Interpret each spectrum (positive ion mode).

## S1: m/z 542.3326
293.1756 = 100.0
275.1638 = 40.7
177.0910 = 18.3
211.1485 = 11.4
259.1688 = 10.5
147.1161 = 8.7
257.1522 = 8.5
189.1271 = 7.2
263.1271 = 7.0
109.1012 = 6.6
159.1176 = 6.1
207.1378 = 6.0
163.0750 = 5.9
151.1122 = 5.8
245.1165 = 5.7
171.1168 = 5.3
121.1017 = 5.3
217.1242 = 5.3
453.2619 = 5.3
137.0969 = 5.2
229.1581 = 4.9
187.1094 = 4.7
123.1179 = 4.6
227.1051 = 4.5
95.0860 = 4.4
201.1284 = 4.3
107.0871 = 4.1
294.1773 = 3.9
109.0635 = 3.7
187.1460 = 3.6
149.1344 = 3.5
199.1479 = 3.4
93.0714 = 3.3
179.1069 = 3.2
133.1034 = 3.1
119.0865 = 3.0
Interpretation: Likely formula C28H44O9 ([M+NH4]+, ion C28H48NO9+). RT 159 s.
Peak assignments: 95.0860 = C7H11+ | 107.0871 = C8H11+ | 109.1012 = C8H13+ | 121.1017 = C9H13+ | 123.1179 = C9H15+ | 137.0969 = C9H13O+ | 147.1161 = C11H15+ | 151.1122 = C10H15O+ | 159.1176 = C12H15+ | 163.0750 = C10H11O2+ | 171.1168 = C13H15+ | 177.0910 = C11H13O2+ | 187.1094 = C13H15O+ | 189.1271 = C13H17O+ | 201.1284 = C14H17O+ | 207.1378 = C13H19O2+ | 211.1485 = C16H19+ | 217.1242 = C14H17O2+ | 227.1051 = C15H15O2+ | 229.1581 = C16H21O+ | 245.1165 = C15H17O3+ | 257.1522 = C17H21O2+ | 259.1688 = C17H23O2+ | 263.1271 = C15H19O4+ | 275.1638 = C17H23O3+ | 293.1756 = C17H25O4+ | 453.2619 = C28H37O5+

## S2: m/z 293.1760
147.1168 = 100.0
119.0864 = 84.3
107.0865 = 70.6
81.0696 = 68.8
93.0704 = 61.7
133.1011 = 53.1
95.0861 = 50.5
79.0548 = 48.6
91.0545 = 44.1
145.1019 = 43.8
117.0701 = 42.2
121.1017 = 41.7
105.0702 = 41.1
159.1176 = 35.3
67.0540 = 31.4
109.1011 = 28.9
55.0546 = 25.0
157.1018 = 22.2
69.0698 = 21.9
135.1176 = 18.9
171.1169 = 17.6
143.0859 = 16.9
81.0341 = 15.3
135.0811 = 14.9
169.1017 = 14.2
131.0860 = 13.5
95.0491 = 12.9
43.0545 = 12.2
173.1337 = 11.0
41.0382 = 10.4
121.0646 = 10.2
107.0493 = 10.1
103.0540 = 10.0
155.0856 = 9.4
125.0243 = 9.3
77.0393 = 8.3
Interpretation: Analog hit: 3-HYDROXY-4-(SUCCIN-2-YL)-CARYOLANE delta-LACTONE | CC12CCC3C(CC3(C)C)C3(C1)OC(=O)CC(C(=O)O)C3CC2 | [M+H]+ | delta -28.0313 | -C2H4. That gives C17H24O4 ([M+H]+). The link is tentative. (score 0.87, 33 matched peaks). RT 151 s.
Peak assignments: 41.0382 = C3H5+ | 55.0546 = C4H7+ | 67.0540 = C5H7+ | 69.0698 = C5H9+ | 77.0393 = C6H5+ | 79.0548 = C6H7+ | 81.0341 = C5H5O+ | 81.0696 = C6H9+ | 91.0545 = C7H7+ | 93.0704 = C7H9+ | 95.0491 = C6H7O+ | 95.0861 = C7H11+ | 103.0540 = C8H7+ | 105.0702 = C8H9+ | 107.0493 = C7H7O+ | 107.0865 = C8H11+ | 109.1011 = C8H13+ | 117.0701 = C9H9+ | 119.0864 = C9H11+ | 121.0646 = C8H9O+ | 121.1017 = C9H13+ | 131.0860 = C10H11+ | 133.1011 = C10H13+ | 135.0811 = C9H11O+ | 135.1176 = C10H15+ | 143.0859 = C11H11+ | 145.1019 = C11H13+ | 147.1168 = C11H15+ | 155.0856 = C12H11+ | 157.1018 = C12H13+ | 159.1176 = C12H15+ | 171.1169 = C13H15+ | 173.1337 = C13H17+

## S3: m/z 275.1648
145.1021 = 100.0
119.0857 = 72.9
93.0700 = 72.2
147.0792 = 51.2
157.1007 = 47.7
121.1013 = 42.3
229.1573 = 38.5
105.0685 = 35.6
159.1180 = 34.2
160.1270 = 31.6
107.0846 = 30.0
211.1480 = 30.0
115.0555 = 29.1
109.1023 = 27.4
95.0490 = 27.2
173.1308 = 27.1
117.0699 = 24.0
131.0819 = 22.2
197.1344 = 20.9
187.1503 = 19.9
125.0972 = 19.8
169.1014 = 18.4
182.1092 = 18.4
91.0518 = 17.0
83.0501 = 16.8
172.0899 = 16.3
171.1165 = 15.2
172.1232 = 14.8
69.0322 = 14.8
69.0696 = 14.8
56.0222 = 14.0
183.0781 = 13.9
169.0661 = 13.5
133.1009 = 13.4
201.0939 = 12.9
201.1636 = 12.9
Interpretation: Ion formula C17H23O3+; adduct and structure open. RT 150 s.
Peak assignments: 69.0322 = C4H5O+ | 69.0696 = C5H9+ | 83.0501 = C5H7O+ | 93.0700 = C7H9+ | 95.0490 = C6H7O+ | 105.0685 = C8H9+ | 107.0846 = C8H11+ | 109.1023 = C8H13+ | 115.0555 = C9H7+ | 117.0699 = C9H9+ | 119.0857 = C9H11+ | 121.1013 = C9H13+ | 125.0972 = C8H13O+ | 133.1009 = C10H13+ | 145.1021 = C11H13+ | 147.0792 = C10H11O+ | 157.1007 = C12H13+ | 159.1180 = C12H15+ | 169.1014 = C13H13+ | 171.1165 = C13H15+ | 173.1308 = C13H17+ | 201.1636 = C15H21+ | 211.1480 = C16H19+ | 229.1573 = C16H21O+

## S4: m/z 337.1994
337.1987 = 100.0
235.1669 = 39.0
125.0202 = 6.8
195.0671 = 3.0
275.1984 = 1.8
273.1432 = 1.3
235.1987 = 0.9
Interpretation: Not annotated. RT 110 s.

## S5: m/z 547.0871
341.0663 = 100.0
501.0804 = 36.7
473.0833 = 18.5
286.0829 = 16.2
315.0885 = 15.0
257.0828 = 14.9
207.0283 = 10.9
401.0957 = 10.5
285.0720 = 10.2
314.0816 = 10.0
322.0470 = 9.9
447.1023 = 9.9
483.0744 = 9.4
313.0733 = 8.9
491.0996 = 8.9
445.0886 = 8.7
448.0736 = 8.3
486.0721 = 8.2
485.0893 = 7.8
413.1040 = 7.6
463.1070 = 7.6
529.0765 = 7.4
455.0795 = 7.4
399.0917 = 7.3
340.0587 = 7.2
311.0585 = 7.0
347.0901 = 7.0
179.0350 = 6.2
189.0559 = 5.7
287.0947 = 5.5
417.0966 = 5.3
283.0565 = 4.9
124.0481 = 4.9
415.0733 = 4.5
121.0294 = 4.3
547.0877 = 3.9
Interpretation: Likely formula C28H18O12 ([M+H]+, ion C28H19O12+). RT 136 s.
Peak assignments: 121.0294 = C7H5O2+ | 179.0350 = C9H7O4+ | 189.0559 = C11H9O3+ | 207.0283 = C10H7O5+ | 313.0733 = C17H13O6+ | 341.0663 = C18H13O7+ | 347.0901 = C21H15O5+ | 413.1040 = C25H17O6+ | 417.0966 = C24H17O7+ | 445.0886 = C25H17O8+ | 447.1023 = C25H19O8+ | 455.0795 = C26H15O8+ | 473.0833 = C26H17O9+ | 483.0744 = C27H15O9+ | 485.0893 = C27H17O9+ | 491.0996 = C26H19O10+ | 501.0804 = C27H17O10+ | 529.0765 = C28H17O11+ | 547.0877 = precursor

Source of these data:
Sample origin: Penicillium phoeniceum
Acquired on: 6545 Q-TOF LC/MS
Study design: Wild type Penicillium species were grown on different media to find what triggers production of the pigment phoenicin. Runs cover several media for P. atrosanguineum, and CY30 versus CY90 media for four species.
Genotype: wild type
Time: 11 days
Strain: DTO 259-B9
Medium: CY90
Extract: diluted in acetonitrile
Project: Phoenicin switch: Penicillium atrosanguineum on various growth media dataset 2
Keywords: Penicillium, phoenicin
